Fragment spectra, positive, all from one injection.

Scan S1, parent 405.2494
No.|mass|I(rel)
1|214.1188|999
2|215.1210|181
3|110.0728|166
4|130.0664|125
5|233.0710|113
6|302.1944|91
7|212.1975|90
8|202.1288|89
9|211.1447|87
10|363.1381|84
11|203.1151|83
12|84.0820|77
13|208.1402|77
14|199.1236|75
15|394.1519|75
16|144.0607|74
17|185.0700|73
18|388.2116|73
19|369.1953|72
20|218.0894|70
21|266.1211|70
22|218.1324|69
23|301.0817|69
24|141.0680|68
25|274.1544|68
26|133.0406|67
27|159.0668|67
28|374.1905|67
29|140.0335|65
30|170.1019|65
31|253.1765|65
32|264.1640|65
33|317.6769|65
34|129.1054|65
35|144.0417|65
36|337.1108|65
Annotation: Composition C24H34N2NaO2+; not identified further. This ion alone may not settle the call. Retention 290 s.
Fragment ions: 84.0820 = C5H10N+; 130.0664 = C9H8N+; 133.0406 = C7H5N2O+; 144.0417 = C7H7NNaO+; 199.1236 = C13H15N2+; 203.1151 = C10H16N2NaO+; 214.1188 = C12H17NNaO+; 233.0710 = C13H10N2NaO+; 274.1544 = C18H21NNa+

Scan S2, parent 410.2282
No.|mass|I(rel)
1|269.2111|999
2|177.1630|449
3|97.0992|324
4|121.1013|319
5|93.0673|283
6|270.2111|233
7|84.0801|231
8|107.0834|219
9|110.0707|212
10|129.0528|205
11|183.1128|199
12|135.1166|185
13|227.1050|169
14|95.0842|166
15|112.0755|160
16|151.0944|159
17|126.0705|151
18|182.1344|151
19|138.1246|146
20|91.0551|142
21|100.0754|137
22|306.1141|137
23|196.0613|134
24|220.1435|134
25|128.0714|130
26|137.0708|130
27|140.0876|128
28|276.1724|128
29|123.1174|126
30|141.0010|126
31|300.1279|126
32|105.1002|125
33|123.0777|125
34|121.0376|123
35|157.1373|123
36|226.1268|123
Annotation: [M+H]+ of LPE 13:1, C18H36NO7P (rule-based lipid annotation). The chain is known only by its carbons and double bonds. Retention 309 s.
Fragment ions: 84.0801 = C5H10N+; 91.0551 = C7H7+; 95.0842 = C7H11+; 100.0754 = C5H10NO+; 112.0755 = C6H10NO+; 121.1013 = C9H13+; 123.1174 = C9H15+; 128.0714 = C6H10NO2+; 135.1166 = C10H15+; 177.1630 = C13H21+; 183.1128 = C7H20O3P+; 196.0613 = C9H10NO4+; 227.1050 = C8H20O5P+; 269.2111 = C16H29O3+; 276.1724 = C13H27NO3P+

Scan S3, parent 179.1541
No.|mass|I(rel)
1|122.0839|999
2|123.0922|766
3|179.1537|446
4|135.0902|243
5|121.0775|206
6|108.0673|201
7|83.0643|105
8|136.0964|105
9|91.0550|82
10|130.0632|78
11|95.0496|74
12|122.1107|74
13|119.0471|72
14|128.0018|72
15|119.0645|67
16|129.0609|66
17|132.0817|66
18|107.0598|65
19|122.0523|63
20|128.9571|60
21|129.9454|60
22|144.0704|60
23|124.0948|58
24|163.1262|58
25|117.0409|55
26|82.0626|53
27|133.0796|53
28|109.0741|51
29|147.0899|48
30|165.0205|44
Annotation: Ion C11H19N2+, likely [M+H]+ of C11H18N2; structure open. Retention 314 s.
Candidates for C11H18N2 [M+H]+, with the chance of each: Cc1cnc(C)c(CCC(C)C)n1 0.48; 3,5-dimethyl-2-(3-methylbutyl)pyrazine, Cc1cnc(CCC(C)C)c(C)n1 0.12; 5-Isopentyl-2,3-dimethylpyrazine, Cc1ncc(CCC(C)C)nc1C 0.04; other 0.36
Fragment ions: 91.0550 = C7H7+ loss of C4H12N2; 107.0598 = C6H7N2+ loss of C5H12; 121.0775 = C7H9N2+ loss of C4H10; 123.0922 = C7H11N2+ loss of C4H8; 135.0902 = C8H11N2+ loss of C3H8; 179.1537 = precursor

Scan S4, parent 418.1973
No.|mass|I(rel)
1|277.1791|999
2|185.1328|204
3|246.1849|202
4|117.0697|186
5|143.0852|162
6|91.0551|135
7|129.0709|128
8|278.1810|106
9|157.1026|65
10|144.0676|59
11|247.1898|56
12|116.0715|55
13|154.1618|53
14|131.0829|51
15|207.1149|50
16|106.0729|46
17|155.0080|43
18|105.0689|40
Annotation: Fragments are those of a lysophosphatidylethanolamine. Mass fits LPE 14:4, C19H32NO7P, as [M+H]+. Retention 290 s.
Fragment ions: 91.0551 = C7H7+; 105.0689 = C8H9+; 116.0715 = C5H10NO2+; 117.0697 = C9H9+; 129.0709 = C10H9+; 143.0852 = C11H11+; 157.1026 = C12H13+; 185.1328 = C14H17+; 246.1849 = C16H24NO+; 277.1791 = C17H25O3+

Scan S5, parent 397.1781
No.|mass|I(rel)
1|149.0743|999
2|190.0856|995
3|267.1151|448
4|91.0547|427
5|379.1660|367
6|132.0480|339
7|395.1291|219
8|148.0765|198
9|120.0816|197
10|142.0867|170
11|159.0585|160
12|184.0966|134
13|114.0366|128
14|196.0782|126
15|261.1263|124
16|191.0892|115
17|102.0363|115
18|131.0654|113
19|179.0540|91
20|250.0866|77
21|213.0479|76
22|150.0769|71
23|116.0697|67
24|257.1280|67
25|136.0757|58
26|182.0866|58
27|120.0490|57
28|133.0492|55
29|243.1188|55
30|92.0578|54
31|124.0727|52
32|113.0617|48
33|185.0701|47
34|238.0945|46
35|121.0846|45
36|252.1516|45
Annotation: Ion C19H29N2O5S+, likely [M+H]+ of C19H28N2O5S; structure open. Retention 254 s.
Candidates for C19H28N2O5S [M+H]+, with the chance of each: CC(C)(CO)C(O)C(=O)NCCC(=O)NCCSC(=O)Cc1ccccc1 (in silico) 0.21; other 0.79
Fragment ions: 91.0547 = C7H7+; 102.0363 = C4H8NS+; 113.0617 = C6H9O2+; 114.0366 = C5H8NS+; 116.0697 = C5H10NO2+; 120.0490 = C4H10NOS+; 120.0816 = C8H10N+; 131.0654 = C5H11N2S+; 132.0480 = C5H10NOS+; 136.0757 = C8H10NO+; 142.0867 = C7H12NO2+; 148.0765 = C9H10NO+; 149.0743 = C5H13N2OS+; 159.0585 = C6H11N2OS+; 179.0540 = C10H11OS+; 182.0866 = C6H16NO3S+; 184.0966 = C9H14NO3+; 185.0701 = C11H9N2O+; 190.0856 = C11H12NO2+; 196.0782 = C10H14NOS+; 213.0479 = C12H9N2S+; 250.0866 = C16H12NO2+; 257.1280 = C15H17N2O2+; 379.1660 = C19H27N2O4S+ loss of H2O

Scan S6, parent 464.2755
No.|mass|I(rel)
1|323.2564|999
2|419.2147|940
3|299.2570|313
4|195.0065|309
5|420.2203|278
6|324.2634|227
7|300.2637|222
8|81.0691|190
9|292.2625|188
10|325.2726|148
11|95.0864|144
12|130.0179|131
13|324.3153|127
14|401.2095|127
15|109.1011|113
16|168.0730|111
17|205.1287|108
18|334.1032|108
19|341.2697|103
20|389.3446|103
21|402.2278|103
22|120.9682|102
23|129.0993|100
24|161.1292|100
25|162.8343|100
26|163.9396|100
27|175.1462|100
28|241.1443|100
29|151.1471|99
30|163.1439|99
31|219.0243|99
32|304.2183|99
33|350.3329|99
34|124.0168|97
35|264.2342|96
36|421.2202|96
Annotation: LPE 17:2, C22H42NO7P, [M+H]+; lysophosphatidylethanolamine by its class-specific fragments. Retention 369 s.
Fragment ions: 81.0691 = C6H9+; 95.0864 = C7H11+; 109.1011 = C8H13+; 120.9682 = C2H2O4P+; 151.1471 = C11H19+; 175.1462 = C13H19+; 241.1443 = C13H21O4+; 264.2342 = C17H30NO+; 292.2625 = C19H34NO+; 299.2570 = C18H35O3+; 323.2564 = C20H35O3+; 324.2634 = C16H39NO3P+; 325.2726 = C20H37O3+; 341.2697 = C20H37O4+; 401.2095 = C20H34O6P+ loss of C2H9NO; 419.2147 = C20H36O7P+ loss of C2H7N

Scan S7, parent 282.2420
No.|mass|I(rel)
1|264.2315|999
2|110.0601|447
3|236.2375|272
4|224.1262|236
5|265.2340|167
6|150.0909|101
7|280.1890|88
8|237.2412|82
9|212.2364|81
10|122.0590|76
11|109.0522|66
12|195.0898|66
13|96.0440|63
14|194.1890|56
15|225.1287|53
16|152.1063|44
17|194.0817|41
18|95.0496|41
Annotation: Composition C17H32NO2+; not identified further. Retention 393 s.
Fragment ions: 95.0496 = C6H7O+; 96.0440 = C5H6NO+; 110.0601 = C6H8NO+; 122.0590 = C7H8NO+; 150.0909 = C9H12NO+; 152.1063 = C9H14NO+; 194.1890 = C13H24N+ loss of C4H8O2; 212.2364 = C14H30N+ loss of C3H2O2; 236.2375 = C16H30N+ loss of CH2O2; 264.2315 = C17H30NO+ loss of H2O

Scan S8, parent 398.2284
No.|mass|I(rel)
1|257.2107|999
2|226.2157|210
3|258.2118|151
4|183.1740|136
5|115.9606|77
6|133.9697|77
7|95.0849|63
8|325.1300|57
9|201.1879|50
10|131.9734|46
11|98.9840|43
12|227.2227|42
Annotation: lysophosphatidylethanolamine; LPE 12:0; C17H36NO7P; [M+H]+. Branching and the place of the chain on the backbone are not determined. Retention 319 s.
Fragment ions: 95.0849 = C7H11+; 98.9840 = H4O4P+; 183.1740 = C12H23O+; 226.2157 = C14H28NO+; 257.2107 = C15H29O3+

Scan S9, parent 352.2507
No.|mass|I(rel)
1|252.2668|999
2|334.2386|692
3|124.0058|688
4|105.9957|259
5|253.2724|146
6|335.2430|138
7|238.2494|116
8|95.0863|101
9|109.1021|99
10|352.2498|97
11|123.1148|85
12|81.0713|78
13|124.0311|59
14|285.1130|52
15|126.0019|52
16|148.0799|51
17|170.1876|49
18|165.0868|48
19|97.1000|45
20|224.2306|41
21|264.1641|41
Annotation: Ion C17H38NO4S+, likely [M+H]+ of C17H37NO4S; structure open. Retention 363 s.
Candidates for C17H37NO4S [M+H]+, with the chance of each: Capnine, CC(C)CCCCCCCCCCCC(O)C(N)CS(=O)(=O)O 0.30; CCCCCCCCCCCCCCC(O)C(N)CS(=O)(=O)O (in silico) 0.08; other 0.62
Fragment ions: 81.0713 = C6H9+; 95.0863 = C7H11+; 97.1000 = C7H13+; 105.9957 = C2H4NO2S+; 109.1021 = C8H13+; 124.0058 = C2H6NO3S+; 148.0799 = C6H14NOS+; 252.2668 = C17H34N+ loss of H4O4S; 264.1641 = C12H26NO3S+ loss of C5H12O; 334.2386 = C17H36NO3S+ loss of H2O; 352.2498 = precursor

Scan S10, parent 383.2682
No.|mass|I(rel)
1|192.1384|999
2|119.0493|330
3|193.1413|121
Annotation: Composition C24H35N2O2+; not identified further. Retention 289 s.
Fragment ions: 119.0493 = C8H7O+; 192.1384 = C12H18NO+

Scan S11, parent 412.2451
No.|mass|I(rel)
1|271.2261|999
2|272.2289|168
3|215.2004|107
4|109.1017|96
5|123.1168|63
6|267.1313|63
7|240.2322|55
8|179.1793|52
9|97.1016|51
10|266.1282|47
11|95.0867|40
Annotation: LPE 13:0, C18H38NO7P, [M+H]+; lysophosphatidylethanolamine by its class-specific fragments. Retention 328 s.
Fragment ions: 95.0867 = C7H11+; 97.1016 = C7H13+; 109.1017 = C8H13+; 123.1168 = C9H15+; 179.1793 = C13H23+; 215.2004 = C13H27O2+; 240.2322 = C15H30NO+; 271.2261 = C16H31O3+

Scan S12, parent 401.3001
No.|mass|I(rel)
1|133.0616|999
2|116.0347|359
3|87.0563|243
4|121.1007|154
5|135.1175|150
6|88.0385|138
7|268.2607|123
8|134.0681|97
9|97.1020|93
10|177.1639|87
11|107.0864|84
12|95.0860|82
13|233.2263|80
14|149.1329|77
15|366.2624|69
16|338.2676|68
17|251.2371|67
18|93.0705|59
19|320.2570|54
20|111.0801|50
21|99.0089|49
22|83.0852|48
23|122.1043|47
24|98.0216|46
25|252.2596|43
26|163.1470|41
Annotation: Ion C21H41N2O5+, likely [M+H]+ of C21H40N2O5; structure open. Retention 400 s.
Candidates for C21H40N2O5 [M+H]+, with the chance of each: CCCCCCCCCCCCCCC(O)CC(=O)NC(CC(N)=O)C(=O)O (in silico) 0.11; CCCCCCCC(O)CCCCCCCCC(=O)NC(CC(N)=O)C(=O)O (in silico) 0.07; other 0.82
Fragment ions: 83.0852 = C6H11+; 87.0563 = C3H7N2O+; 88.0385 = C3H6NO2+; 93.0705 = C7H9+; 95.0860 = C7H11+; 97.1020 = C7H13+; 99.0089 = C4H3O3+; 107.0864 = C8H11+; 111.0801 = C7H11O+; 116.0347 = C4H6NO3+; 121.1007 = C9H13+; 133.0616 = C4H9N2O3+; 135.1175 = C10H15+; 149.1329 = C11H17+; 163.1470 = C12H19+; 177.1639 = C13H21+; 233.2263 = C17H29+; 251.2371 = C17H31O+; 268.2607 = C17H34NO+; 320.2570 = C20H34NO2+ loss of CH7NO3; 338.2676 = C20H36NO3+ loss of CH5NO2; 366.2624 = C21H36NO4+ loss of H2O + NH3

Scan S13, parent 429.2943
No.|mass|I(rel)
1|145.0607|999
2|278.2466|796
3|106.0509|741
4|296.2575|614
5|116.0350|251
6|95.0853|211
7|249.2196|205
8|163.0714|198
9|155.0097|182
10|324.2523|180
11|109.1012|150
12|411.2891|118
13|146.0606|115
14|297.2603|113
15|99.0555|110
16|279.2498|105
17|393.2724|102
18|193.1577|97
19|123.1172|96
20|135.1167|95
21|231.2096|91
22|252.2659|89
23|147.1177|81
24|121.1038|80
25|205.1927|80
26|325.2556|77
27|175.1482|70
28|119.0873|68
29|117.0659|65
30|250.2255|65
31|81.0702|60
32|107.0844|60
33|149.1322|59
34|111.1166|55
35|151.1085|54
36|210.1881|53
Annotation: Ion C22H41N2O6+, likely [M+H]+ of C22H40N2O6; structure open. Likely class: Carboxylic acids and derivatives. Retention 372 s.
Fragment ions: 81.0702 = C6H9+; 95.0853 = C7H11+; 99.0555 = C4H7N2O+; 106.0509 = C3H8NO3+; 107.0844 = C8H11+; 109.1012 = C8H13+; 111.1166 = C8H15+; 116.0350 = C4H6NO3+; 117.0659 = C4H9N2O2+; 119.0873 = C9H11+; 123.1172 = C9H15+; 135.1167 = C10H15+; 145.0607 = C5H9N2O3+; 146.0606 = C9H8NO+; 147.1177 = C11H15+; 149.1322 = C11H17+; 151.1085 = C5H15N2O3+; 155.0097 = C5H3N2O4+; 163.0714 = C5H11N2O4+; 175.1482 = C13H19+; 193.1577 = C13H21O+; 205.1927 = C10H25N2O2+; 252.2659 = C17H34N+; 278.2466 = C18H32NO+; 296.2575 = C18H34NO2+; 324.2523 = C19H34NO3+; 393.2724 = C22H37N2O4+ loss of 2 H2O; 411.2891 = C22H39N2O5+ loss of H2O

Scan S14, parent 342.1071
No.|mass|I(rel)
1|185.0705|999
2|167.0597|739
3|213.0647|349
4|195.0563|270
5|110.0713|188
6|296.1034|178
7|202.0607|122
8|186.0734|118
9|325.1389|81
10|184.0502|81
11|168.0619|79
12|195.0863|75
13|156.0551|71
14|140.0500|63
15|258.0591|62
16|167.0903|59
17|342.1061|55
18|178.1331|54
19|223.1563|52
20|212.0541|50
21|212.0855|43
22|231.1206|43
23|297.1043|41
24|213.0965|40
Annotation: Ion C17H16N3O5+, likely [M+H]+ of C17H15N3O5; structure open. Retention 272 s.
Candidates for C17H15N3O5 [M+H]+, with the chance of each: O=C(O)CCC(NC(=O)c1cc2c(cn1)[nH]c1ccccc12)C(=O)O (in silico) 0.09; O=C(O)CCC(NC(=O)c1nccc2c1[nH]c1ccccc12)C(=O)O (in silico) 0.04; other 0.87
Fragment ions: 110.0713 = C5H8N3+; 140.0500 = C10H6N+; 156.0551 = C9H6N3+; 167.0597 = C11H7N2+; 184.0502 = C10H6N3O+; 185.0705 = C11H9N2O+; 195.0563 = C12H7N2O+; 202.0607 = C10H8N3O2+; 212.0541 = C9H10NO5+; 213.0647 = C12H9N2O2+; 296.1034 = C16H14N3O3+ loss of CH2O2; 342.1061 = precursor

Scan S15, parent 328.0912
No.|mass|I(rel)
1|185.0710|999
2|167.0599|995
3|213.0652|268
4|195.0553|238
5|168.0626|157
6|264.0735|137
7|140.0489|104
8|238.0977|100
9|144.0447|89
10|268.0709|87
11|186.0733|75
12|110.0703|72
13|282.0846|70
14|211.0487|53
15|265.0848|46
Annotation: Ion C16H14N3O5+, likely [M+H]+ of C16H13N3O5; structure open. Retention 270 s.
Candidates for C16H13N3O5 [M+H]+, with the chance of each: O=C(O)CC(NC(=O)c1nccc2c1[nH]c1ccccc12)C(=O)O (in silico) 0.14; O=C(O)CC(NC(=O)c1cc2c(cn1)[nH]c1ccccc12)C(=O)O (in silico) 0.07; other 0.79
Fragment ions: 110.0703 = C5H8N3+; 140.0489 = C10H6N+; 144.0447 = C9H6NO+; 167.0599 = C11H7N2+; 185.0710 = C11H9N2O+; 195.0553 = C12H7N2O+; 211.0487 = C12H7N2O2+; 213.0652 = C12H9N2O2+; 238.0977 = C14H12N3O+ loss of C2H2O4; 268.0709 = C14H10N3O3+ loss of C2H4O2; 282.0846 = C15H12N3O3+ loss of CH2O2

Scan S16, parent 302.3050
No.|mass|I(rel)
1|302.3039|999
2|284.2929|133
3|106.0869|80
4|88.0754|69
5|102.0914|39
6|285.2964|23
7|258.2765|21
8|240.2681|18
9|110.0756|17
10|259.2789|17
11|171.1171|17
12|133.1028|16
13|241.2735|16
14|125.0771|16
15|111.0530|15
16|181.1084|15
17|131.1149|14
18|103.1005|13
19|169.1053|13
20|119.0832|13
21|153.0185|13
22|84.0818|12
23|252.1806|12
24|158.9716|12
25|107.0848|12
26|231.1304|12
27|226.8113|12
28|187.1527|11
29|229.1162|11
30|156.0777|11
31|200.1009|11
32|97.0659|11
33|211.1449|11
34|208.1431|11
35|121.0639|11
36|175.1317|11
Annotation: Composition C18H40NO2+; not identified further. Retention 359 s.
Candidates for C18H36O2 [M+NH4]+, with the chance of each: stearic acid, CCCCCCCCCCCCCCCCCC(=O)O 0.30; other 0.70
Fragment ions: 84.0818 = C5H10N+; 88.0754 = C4H10NO+; 97.0659 = C6H9O+; 102.0914 = C5H12NO+; 106.0869 = C4H12NO2+; 107.0848 = C8H11+; 240.2681 = C16H34N+ loss of C2H6O2; 258.2765 = C16H36NO+ loss of C2H4O; 284.2929 = C18H38NO+ loss of H2O; 302.3039 = precursor

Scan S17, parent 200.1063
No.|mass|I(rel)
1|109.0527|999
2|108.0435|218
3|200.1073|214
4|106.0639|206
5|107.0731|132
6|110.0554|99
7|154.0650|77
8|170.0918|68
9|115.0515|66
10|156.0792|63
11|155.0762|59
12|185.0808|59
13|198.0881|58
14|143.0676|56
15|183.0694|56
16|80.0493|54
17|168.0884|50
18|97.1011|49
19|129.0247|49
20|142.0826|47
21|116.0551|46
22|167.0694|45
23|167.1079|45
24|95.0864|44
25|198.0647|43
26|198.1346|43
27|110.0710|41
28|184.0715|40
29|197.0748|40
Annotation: Ion C13H14NO+, likely [M+H]+ of C13H13NO; structure open. Likely class: Benzene and substituted derivatives. Retention 317 s.
Candidates for C13H13NO [M+H]+, with the chance of each: 4-(2-methylanilino)phenol, Cc1ccccc1Nc1ccc(O)cc1 0.21; other 0.79
Fragment ions: 80.0493 = C5H6N+; 95.0864 = C7H11+; 106.0639 = C7H8N+ loss of C6H6O; 108.0435 = C6H6NO+ loss of C7H8; 154.0650 = C11H8N+ loss of C2H6O; 156.0792 = C11H10N+ loss of C2H4O; 200.1073 = precursor

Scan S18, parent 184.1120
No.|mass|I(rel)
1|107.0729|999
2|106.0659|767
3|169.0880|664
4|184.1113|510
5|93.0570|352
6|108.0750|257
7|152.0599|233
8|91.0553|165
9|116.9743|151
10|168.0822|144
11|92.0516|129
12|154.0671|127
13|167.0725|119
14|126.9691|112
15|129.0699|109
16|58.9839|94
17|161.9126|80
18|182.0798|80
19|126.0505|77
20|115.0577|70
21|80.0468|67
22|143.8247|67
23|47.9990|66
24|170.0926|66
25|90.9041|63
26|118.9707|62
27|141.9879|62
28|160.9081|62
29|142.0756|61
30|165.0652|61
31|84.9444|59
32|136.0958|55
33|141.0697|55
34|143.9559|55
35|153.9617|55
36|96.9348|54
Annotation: Ion C13H14N+, likely [M+H]+ of C13H13N; structure open. Retention 388 s.
Fragment ions: 91.0553 = C7H7+ loss of C6H7N; 106.0659 = C7H8N+ loss of C6H6; 129.0699 = C10H9+ loss of C3H5N; 141.0697 = C11H9+ loss of C2H5N; 154.0671 = C11H8N+ loss of C2H6; 168.0822 = C12H10N+ loss of CH4; 184.1113 = precursor

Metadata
Source given for the study: environmental samples
MS platform: maXis
Preparation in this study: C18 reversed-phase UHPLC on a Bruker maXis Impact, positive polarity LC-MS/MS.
Study design: Bacteria isolated from several cave sites were profiled by untargeted LC-MS/MS metabolomics. Samples were run on multi-well plates together with blank and wash runs.
Sample: setting: cave; material: bacterial isolate
Project: Cave Bacteria Metabolic Profiling
MassIVE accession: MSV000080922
